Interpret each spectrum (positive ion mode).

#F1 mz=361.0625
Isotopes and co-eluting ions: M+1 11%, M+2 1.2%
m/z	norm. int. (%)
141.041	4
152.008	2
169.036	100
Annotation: Formula only (level 4): C11H12N4O10, [M+H]+. Elutes at 70 s. CE 32.
Peak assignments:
  169.036 C5H5N4O3+

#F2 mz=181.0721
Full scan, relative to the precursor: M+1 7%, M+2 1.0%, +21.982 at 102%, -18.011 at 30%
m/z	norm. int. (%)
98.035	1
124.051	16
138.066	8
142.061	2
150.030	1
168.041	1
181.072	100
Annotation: Composition C7H9N4O2+; not identified further. Elutes at 68 s. CE 32.
Peak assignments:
  124.051 C5H6N3O+ (loss of C2H3NO)
  138.066 C6H8N3O+ (loss of HNCO)
  142.061 C5H8N3O2+ (loss of C2HN)
  150.030 C6H4N3O2+ (loss of CH5N)
  181.072 precursor

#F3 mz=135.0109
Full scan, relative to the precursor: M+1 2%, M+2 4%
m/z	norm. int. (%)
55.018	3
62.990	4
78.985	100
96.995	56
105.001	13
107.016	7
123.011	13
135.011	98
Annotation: Best ion formula, uncertain: C4H7O3S+. Elutes at 81 s. CE 32.
Peak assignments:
  62.990 CH3OS+ (loss of C3H4O2)
  78.985 CH3O2S+ (loss of C3H4O)
  96.995 CH5O3S+ (loss of C3H2)
  105.001 C3H5O2S+ (loss of CH2O)
  107.016 C3H7O2S+ (loss of CO)
  135.011 precursor

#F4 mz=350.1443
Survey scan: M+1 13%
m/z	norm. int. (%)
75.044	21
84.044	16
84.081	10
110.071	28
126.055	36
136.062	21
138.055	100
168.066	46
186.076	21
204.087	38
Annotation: Composition C14H24NO9+; not identified further. Elutes at 64 s. CE 32.
Peak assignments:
  75.044 C3H7O2+
  84.044 C4H6NO+
  84.081 C5H10N+
  126.055 C6H8NO2+
  138.055 C7H8NO2+
  168.066 C8H10NO3+
  186.076 C8H12NO4+
  204.087 C8H14NO5+

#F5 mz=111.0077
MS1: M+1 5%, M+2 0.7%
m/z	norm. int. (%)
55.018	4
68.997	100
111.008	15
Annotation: Composition C5H3O3+; not identified further. Elutes at 68 s. CE 32.
Peak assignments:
  55.018 C3H3O+ (loss of C2O2)
  68.997 C3HO2+ (loss of C2H2O)
  111.008 precursor

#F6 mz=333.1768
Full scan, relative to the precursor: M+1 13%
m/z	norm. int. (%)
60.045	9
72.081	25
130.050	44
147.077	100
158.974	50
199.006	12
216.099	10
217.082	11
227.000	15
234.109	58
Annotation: C13H25N4O6+; most likely C13H24N4O6 as [M+H]+. No structure assigned. Elutes at 72 s. CE 32.
Candidates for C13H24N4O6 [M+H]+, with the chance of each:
  Val-Ser-Gln, CC(C)C(N)C(=O)NC(CO)C(=O)NC(CCC(N)=O)C(=O)O (43%)
  not listed (57%)
Peak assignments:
  60.045 C2H6NO+
  72.081 C4H10N+
  130.050 C5H8NO3+
  147.077 C5H11N2O3+
  216.099 C8H14N3O4+
  217.082 C8H13N2O5+
  234.109 C8H16N3O5+ (loss of C5H9NO)

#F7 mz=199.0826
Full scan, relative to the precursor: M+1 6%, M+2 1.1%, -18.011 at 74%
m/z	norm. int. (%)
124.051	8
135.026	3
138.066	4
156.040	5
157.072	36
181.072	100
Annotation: C7H11N4O3+; most likely C7H10N4O3 as [M+H]+. No structure assigned. Elutes at 72 s. CE 32.
Candidates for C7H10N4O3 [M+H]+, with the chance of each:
  5-Acetylamino-6-amino-3-methyluracil, CC(=O)Nc1c(N)[nH]c(=O)n(C)c1=O (30%)
  6-amino-5[N-methylformylamino]-1-methyluracil, CC(=O)Nc1c(O)nc(=O)n(C)c1N (5%)
  2-hydroxy-1,7-dimethyl-3,9-dihydro-2H-purine-6,8-dione, CN1C(=O)c2c([nH]c(=O)n2C)NC1O (4%)
  not listed (61%)
Peak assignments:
  124.051 C5H6N3O+ (loss of C2H5NO2)
  156.040 C5H6N3O3+ (loss of C2H5N)
  157.072 C5H9N4O2+ (loss of C2H2O)
  181.072 C7H9N4O2+ (loss of H2O)

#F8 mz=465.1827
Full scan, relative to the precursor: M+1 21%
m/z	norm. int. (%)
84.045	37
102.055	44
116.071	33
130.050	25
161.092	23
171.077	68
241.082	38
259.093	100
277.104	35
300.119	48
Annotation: C17H29N4O11+; most likely C17H28N4O11 as [M+H]+. No structure assigned. Likely class: Polypeptides. Elutes at 70 s. CE 32.
Candidates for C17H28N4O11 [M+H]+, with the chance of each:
  CC(O)C(NC(=O)C(N)CO)C(=O)NC(CCC(=O)O)C(=O)NC(CCC(=O)O)C(=O)O (in silico) (18%)
  not listed (82%)
Peak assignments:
  84.045 C4H6NO+
  102.055 C4H8NO2+
  116.071 C5H10NO2+
  130.050 C5H8NO3+
  161.092 C6H13N2O3+
  171.077 C7H11N2O3+
  241.082 C10H13N2O5+
  259.093 C10H15N2O6+
  277.104 C10H17N2O7+
  300.119 C12H18N3O6+

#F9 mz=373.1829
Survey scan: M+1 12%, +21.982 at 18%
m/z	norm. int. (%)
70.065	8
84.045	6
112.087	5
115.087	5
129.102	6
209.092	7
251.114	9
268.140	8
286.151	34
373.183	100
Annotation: C14H25N6O6+; most likely C14H24N6O6 as [M+H]+. No structure assigned. Elutes at 68 s. CE 32.
Peak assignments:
  70.065 C4H8N+
  84.045 C4H6NO+
  112.087 C5H10N3+
  115.087 C5H11N2O+
  129.102 C6H13N2O+
  209.092 C10H13N2O3+
  251.114 C11H15N4O3+
  268.140 C11H18N5O3+
  286.151 C11H20N5O4+ (loss of C3H5NO2)
  373.183 precursor

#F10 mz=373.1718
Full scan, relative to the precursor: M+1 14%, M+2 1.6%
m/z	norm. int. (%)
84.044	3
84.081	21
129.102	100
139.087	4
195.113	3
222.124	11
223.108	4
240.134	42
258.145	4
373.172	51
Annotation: Composition C15H25N4O7+; not identified further. Elutes at 63 s. CE 32.
Candidates, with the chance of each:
  Glu-Lys-Asp, NCCCCC(NC(=O)C(N)CCC(=O)O)C(=O)NC(CC(=O)O)C(=O)O as [M+H-H2O]+ (18%)
  NCCCCC(NC(=O)C1CCC(=O)N1)C(=O)NC(CC(=O)O)C(=O)O as [M+H]+ (in silico) (5%)
  not listed (77%)
Peak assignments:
  84.081 C5H10N+
  129.102 C6H13N2O+
  222.124 C11H16N3O2+
  223.108 C11H15N2O3+
  240.134 C11H18N3O3+
  258.145 C11H20N3O4+
  373.172 precursor

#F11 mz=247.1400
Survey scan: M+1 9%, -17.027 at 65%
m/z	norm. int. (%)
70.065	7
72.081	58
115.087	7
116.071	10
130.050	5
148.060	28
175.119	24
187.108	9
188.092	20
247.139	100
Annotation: C9H19N4O4+; most likely C9H18N4O4 as [M+H]+. No structure assigned. Elutes at 68 s. CE 32.
Candidates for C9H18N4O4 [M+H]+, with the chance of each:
  CC(O)C(=O)NC(CCCNC(=N)N)C(=O)O (in silico) (13%)
  not listed (87%)
Peak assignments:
  70.065 C4H8N+
  72.081 C4H10N+
  115.087 C5H11N2O+
  116.071 C5H10NO2+
  130.050 C5H8NO3+
  148.060 C5H10NO4+ (loss of C4H9N3)
  175.119 C6H15N4O2+ (loss of C3H4O2)
  187.108 C8H15N2O3+ (loss of CH4N2O)
  188.092 C8H14NO4+ (loss of CH5N3)
  247.139 precursor

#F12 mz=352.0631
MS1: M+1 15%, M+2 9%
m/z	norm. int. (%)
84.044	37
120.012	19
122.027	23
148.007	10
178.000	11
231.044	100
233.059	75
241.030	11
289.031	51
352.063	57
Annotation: C11H18N3O6S2+; most likely C11H17N3O6S2 as [M+H]+. No structure assigned. Elutes at 69 s. CE 32.
Peak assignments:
  84.044 C4H6NO+
  120.012 C3H6NO2S+
  122.027 C3H8NO2S+
  148.007 C4H6NO3S+
  178.000 C5H8NO2S2+
  231.044 C8H11N2O4S+
  233.059 C8H13N2O4S+
  289.031 C10H13N2O4S2+ (loss of CH5NO2)
  352.063 precursor

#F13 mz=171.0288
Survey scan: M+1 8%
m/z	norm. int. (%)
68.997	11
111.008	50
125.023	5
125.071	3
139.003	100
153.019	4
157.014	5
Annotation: Composition C7H7O5+; not identified further. Elutes at 68 s. CE 32.
Peak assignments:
  68.997 C3HO2+
  111.008 C5H3O3+ (loss of C2H4O2)
  125.023 C6H5O3+ (loss of CH2O2)
  157.014 C6H5O5+ (loss of CH2)

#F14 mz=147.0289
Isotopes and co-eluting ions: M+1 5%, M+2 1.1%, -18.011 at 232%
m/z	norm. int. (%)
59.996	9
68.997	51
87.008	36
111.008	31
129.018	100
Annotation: Composition C5H7O5+; not identified further. Possibly formed in the source. Elutes at 75 s. CE 32.
Peak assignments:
  68.997 C3HO2+ (loss of C2H6O3)
  87.008 C3H3O3+ (loss of C2H4O2)
  111.008 C5H3O3+ (loss of 2 H2O)
  129.018 C5H5O4+ (loss of H2O)

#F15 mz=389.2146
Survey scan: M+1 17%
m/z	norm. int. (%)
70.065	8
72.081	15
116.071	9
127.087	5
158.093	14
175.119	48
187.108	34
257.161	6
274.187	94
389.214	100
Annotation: C15H29N6O6+; most likely C15H28N6O6 as [M+H]+. No structure assigned. Elutes at 74 s. CE 32.
Candidates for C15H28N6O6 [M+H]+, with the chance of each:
  aspartylvalylarginine, CC(C)C(NC(=O)C(N)CC(=O)O)C(=O)NC(CCCN=C(N)N)C(=O)O (43%)
  not listed (57%)
Peak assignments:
  70.065 C4H8N+
  72.081 C4H10N+
  116.071 C5H10NO2+
  127.087 C6H11N2O+
  158.093 C6H12N3O2+
  175.119 C6H15N4O2+
  187.108 C8H15N2O3+
  257.161 C11H21N4O3+
  274.187 C11H24N5O3+
  389.214 precursor

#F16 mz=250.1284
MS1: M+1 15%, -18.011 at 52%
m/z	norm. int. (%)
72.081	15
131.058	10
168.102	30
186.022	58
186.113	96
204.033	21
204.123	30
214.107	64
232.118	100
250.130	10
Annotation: C10H20NO6+; most likely C10H19NO6 as [M+H]+. No structure assigned. Elutes at 68 s. CE 32.
Candidates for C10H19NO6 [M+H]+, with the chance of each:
  CC(C)C(NCC1(O)OCC(O)C1O)C(=O)O (in silico) (14%)
  CC(C)C(NCC(=O)C(O)C(O)CO)C(=O)O (13%)
  O=C(O)CCCCNCC1(O)OCC(O)C1O (4%)
  not listed (69%)
Peak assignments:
  72.081 C4H10N+
  168.102 C9H14NO2+ (loss of CH6O4)
  186.113 C9H16NO3+ (loss of CH2O2 + H2O)
  204.123 C9H18NO4+ (loss of CH2O2)
  214.107 C10H16NO4+ (loss of 2 H2O)
  232.118 C10H18NO5+ (loss of H2O)
  250.130 precursor

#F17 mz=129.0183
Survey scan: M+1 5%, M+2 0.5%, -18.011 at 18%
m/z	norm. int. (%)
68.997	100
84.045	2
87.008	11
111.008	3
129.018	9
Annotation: Composition C5H5O4+; not identified further. Possibly formed in the source. Elutes at 67 s. CE 32.
Peak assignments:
  68.997 C3HO2+ (loss of C2H4O2)
  87.008 C3H3O3+ (loss of C2H2O)
  129.018 precursor

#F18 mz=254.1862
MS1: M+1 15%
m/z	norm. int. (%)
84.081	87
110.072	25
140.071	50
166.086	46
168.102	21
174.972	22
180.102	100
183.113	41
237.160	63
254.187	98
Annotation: Best ion formula, uncertain: C13H24N3O2+. Elutes at 65 s. CE 32.
Peak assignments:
  84.081 C5H10N+
  110.072 C5H8N3+
  140.071 C7H10NO2+
  166.086 C9H12NO2+ (loss of C4H12N2)
  168.102 C9H14NO2+ (loss of C4H10N2)
  180.102 C10H14NO2+ (loss of C3H10N2)
  183.113 C9H15N2O2+ (loss of C4H9N)
  237.160 C13H21N2O2+ (loss of NH3)
  254.187 precursor

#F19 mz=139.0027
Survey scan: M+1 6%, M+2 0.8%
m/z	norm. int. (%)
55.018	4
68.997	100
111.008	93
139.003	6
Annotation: Composition C6H3O4+; not identified further. Elutes at 75 s. CE 32.
Candidates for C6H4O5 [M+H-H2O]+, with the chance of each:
  2-hydroxy-6-oxopyran-4-carboxylic acid, O=C(O)c1cc(O)oc(=O)c1 (5%)
  4-hydroxy-6-oxopyran-3-carboxylic acid, O=C(O)c1coc(=O)cc1O (5%)
  4-hydroxy-6-oxopyran-2-carboxylic acid, O=C(O)c1cc(O)cc(=O)o1 (4%)
  not listed (86%)
Peak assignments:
  55.018 C3H3O+ (loss of C3O3)
  68.997 C3HO2+ (loss of C3H2O2)
  111.008 C5H3O3+ (loss of CO)
  139.003 precursor

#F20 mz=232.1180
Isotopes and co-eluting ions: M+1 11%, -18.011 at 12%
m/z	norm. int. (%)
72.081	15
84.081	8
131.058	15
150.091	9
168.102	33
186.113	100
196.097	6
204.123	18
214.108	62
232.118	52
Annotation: Composition C10H18NO5+; not identified further. Elutes at 69 s. CE 32.
Peak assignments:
  72.081 C4H10N+
  84.081 C5H10N+
  150.091 C9H12NO+ (loss of CH6O4)
  168.102 C9H14NO2+ (loss of CH2O2 + H2O)
  186.113 C9H16NO3+ (loss of CH2O2)
  196.097 C10H14NO3+ (loss of 2 H2O)
  204.123 C9H18NO4+ (loss of CO)
  214.108 C10H16NO4+ (loss of H2O)
  232.118 precursor

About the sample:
Source: Homo sapiens
Mass spectrometer: Thermo Q Exactive HF-X Orbitrap
Preparation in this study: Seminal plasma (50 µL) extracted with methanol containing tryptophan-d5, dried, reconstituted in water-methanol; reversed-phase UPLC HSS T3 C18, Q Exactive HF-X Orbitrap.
This injection: material: seminal plasma; birth outcome: Not-live birth; clinical group: normal semen quality; chromatography: Reversed phase; Acquity UPLC HSS T3 C18 (100 x 2.1mm, 1.8um)
Dataset: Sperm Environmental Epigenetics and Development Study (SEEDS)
